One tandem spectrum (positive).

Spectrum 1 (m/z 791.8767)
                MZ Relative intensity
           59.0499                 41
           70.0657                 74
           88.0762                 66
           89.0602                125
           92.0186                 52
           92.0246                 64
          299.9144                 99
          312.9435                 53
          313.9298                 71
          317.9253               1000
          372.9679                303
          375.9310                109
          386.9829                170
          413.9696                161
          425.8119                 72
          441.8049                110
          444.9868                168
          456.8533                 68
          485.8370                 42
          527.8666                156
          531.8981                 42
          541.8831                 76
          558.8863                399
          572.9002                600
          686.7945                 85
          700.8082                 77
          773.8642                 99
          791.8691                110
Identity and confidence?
Tentative: iopromide (C18H24I3N3O8, [M+H]+), COCC(=O)Nc1c(I)c(C(=O)NCC(O)CO)c(I)c(C(=O)N(C)CC(O)CO)c1I, or a close isomer. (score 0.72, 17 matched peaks). Elutes at 1.7 min.

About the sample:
Sample origin: Homo sapiens
Instrument: Q-Exactive MS
Study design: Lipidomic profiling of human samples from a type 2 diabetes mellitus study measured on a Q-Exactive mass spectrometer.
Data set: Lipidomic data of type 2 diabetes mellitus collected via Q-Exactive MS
